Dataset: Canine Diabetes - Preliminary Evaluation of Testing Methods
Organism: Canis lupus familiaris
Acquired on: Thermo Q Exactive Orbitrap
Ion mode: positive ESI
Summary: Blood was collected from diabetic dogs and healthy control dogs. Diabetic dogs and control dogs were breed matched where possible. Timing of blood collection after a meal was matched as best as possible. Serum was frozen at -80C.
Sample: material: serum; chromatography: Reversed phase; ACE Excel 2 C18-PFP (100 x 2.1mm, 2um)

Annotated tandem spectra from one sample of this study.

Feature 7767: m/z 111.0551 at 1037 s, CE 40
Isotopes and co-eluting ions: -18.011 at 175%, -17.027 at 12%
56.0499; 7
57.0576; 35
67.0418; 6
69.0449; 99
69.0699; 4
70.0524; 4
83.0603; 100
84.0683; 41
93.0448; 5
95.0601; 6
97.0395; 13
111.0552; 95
Ion formula C5H7N2O+; adduct and structure open. (p = 1.00).
Fragment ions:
m/z 111.0552 C5H7N2O+ precursor
m/z 97.0395 C4H5N2O+ (CH2 lost)
m/z 93.0448 C5H5N2+ (H2O lost)
m/z 83.0603 C4H7N2+ (CO lost)
m/z 69.0449 C3H5N2+ (C2H2O lost)
m/z 56.0499 C3H6N+ (C2HNO lost)
Candidates, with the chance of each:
1-methylpyrimidin-1-ium-5-ol, C[n+]1cncc(O)c1 as [M]+, p=8%
4-methyl-1H-pyrazin-4-ium-2-one, C[n+]1ccnc([O-])c1 as [M]+, p=5%
other, p=87%

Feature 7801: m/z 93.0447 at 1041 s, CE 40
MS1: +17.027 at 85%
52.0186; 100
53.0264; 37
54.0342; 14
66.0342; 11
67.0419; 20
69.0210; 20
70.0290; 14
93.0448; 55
Ion formula C5H5N2+; adduct and structure open. (p = 0.98).
Fragment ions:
m/z 93.0448 C5H5N2+ precursor
m/z 66.0342 C4H4N+ (HCN lost)
m/z 54.0342 C3H4N+ (C2HN lost)
m/z 52.0186 C3H2N+ (C2H3N lost)

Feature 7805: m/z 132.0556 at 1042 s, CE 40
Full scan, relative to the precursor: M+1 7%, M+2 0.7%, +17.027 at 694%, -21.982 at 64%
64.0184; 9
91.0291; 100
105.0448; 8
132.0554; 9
Ion formula C7H6N3+; adduct and structure open. (p = 1.00).
Fragment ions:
m/z 132.0554 C7H6N3+ precursor
m/z 105.0448 C6H5N2+ (HCN lost)
m/z 91.0291 C5H3N2+ (C2H3N lost)
m/z 64.0184 C4H2N+ (C3H4N2 lost)

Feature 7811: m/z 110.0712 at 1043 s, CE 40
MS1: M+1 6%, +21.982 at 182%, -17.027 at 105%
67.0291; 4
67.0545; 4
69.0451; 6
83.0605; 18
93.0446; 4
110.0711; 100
Ion formula C5H8N3+; adduct and structure open. (p = 1.00).
Fragment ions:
m/z 110.0711 C5H8N3+ precursor
m/z 93.0446 C5H5N2+ (NH3 lost)
m/z 83.0605 C4H7N2+ (HCN lost)
m/z 69.0451 C3H5N2+ (C2H3N lost)
m/z 67.0291 C3H3N2+ (C2H5N lost)

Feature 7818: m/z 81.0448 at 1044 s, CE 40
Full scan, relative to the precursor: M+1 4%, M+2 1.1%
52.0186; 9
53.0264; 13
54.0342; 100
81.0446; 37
Likely formula C4H4N2 ([M+H]+, ion C4H5N2+). (p = 0.93).
Fragment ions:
m/z 81.0446 C4H5N2+ precursor
m/z 54.0342 C3H4N+ (HCN lost)
m/z 52.0186 C3H2N+ (CH3N lost)
Candidates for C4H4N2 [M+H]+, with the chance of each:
Pyrazine, c1cnccn1, p=27%
Pyrimidine, c1cncnc1, p=8%
Pyridazine, c1ccnnc1, p=7%
cyclobut-3-ene-1,2-diimine, N=c1ccc1=N, p=5%
other, p=53%

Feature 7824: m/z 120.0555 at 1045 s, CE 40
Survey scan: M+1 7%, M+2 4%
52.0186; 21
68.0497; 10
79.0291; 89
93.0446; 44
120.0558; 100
Ion formula C6H6N3+; adduct and structure open. (p = 1.00).
Fragment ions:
m/z 120.0558 C6H6N3+ precursor
m/z 93.0446 C5H5N2+ (HCN lost)
m/z 79.0291 C4H3N2+ (C2H3N lost)
m/z 52.0186 C3H2N+ (C3H4N2 lost)

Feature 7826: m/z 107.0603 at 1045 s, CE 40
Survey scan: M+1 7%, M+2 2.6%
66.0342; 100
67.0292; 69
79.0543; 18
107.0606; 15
Ion formula C6H7N2+; adduct and structure open. (p = 1.00).
Fragment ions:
m/z 107.0606 C6H7N2+ precursor
m/z 67.0292 C3H3N2+ (C3H4 lost)
m/z 66.0342 C4H4N+ (C2H3N lost)

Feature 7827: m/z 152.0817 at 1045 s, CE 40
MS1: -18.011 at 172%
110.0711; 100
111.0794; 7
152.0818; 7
Ion formula C7H10N3O+; adduct and structure open. (p = 1.00).
Fragment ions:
m/z 152.0818 C7H10N3O+ precursor
m/z 110.0711 C5H8N3+ (C2H2O lost)

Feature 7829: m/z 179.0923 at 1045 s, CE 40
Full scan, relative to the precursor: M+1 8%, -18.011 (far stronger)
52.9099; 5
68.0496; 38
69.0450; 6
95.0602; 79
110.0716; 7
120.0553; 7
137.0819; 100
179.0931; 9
Ion formula C8H11N4O+; adduct and structure open. (p = 1.00).
Fragment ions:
m/z 179.0931 C8H11N4O+ precursor
m/z 137.0819 C6H9N4+ (C2H2O lost)
m/z 120.0553 C6H6N3+ (C2H5NO lost)
m/z 110.0716 C5H8N3+ (C3H3NO lost)
m/z 95.0602 C5H7N2+ (C3H4N2O lost)
m/z 69.0450 C3H5N2+ (C5H6N2O lost)
m/z 68.0496 C4H6N+ (C4H5N3O lost)

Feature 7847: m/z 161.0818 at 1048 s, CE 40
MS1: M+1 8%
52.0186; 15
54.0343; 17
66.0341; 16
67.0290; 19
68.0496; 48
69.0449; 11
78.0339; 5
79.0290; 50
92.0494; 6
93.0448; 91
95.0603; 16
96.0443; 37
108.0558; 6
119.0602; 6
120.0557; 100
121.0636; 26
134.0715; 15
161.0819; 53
Ion formula C8H9N4+; adduct and structure open. (p = 1.00).
Fragment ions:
m/z 161.0819 C8H9N4+ precursor
m/z 134.0715 C7H8N3+ (HCN lost)
m/z 121.0636 C6H7N3+•
m/z 120.0557 C6H6N3+ (C2H3N lost)
m/z 119.0602 C7H7N2+ (CH2N2 lost)
m/z 108.0558 C5H6N3+ (C3H3N lost)
m/z 95.0603 C5H7N2+ (C3H2N2 lost)
m/z 93.0448 C5H5N2+ (C3H4N2 lost)
m/z 92.0494 C6H6N+ (C2H3N3 lost)
m/z 79.0290 C4H3N2+ (C4H6N2 lost)
m/z 78.0339 C5H4N+ (C3H5N3 lost)
m/z 69.0449 C3H5N2+ (C5H4N2 lost)
m/z 68.0496 C4H6N+ (C4H3N3 lost)
m/z 67.0290 C3H3N2+ (C5H6N2 lost)
m/z 66.0341 C4H4N+ (C4H5N3 lost)
m/z 54.0343 C3H4N+ (C5H5N3 lost)
m/z 52.0186 C3H2N+ (C5H7N3 lost)

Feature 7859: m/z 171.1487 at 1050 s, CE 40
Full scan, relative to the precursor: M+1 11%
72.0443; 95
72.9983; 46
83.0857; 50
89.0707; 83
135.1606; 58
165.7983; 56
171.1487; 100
Likely formula C9H18N2O ([M+H]+, ion C9H19N2O+). (p = 0.91).
Fragment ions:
m/z 171.1487 C9H19N2O+ precursor
m/z 89.0707 C3H9N2O+ (C6H10 lost)
m/z 83.0857 C6H11+ (C3H8N2O lost)
m/z 72.0443 C3H6NO+ (C6H13N lost)
Candidates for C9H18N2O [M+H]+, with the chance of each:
3-Cyclohexyl-1,1-dimethylurea, CN(C)C(=O)NC1CCCCC1, p=17%
other, p=83%
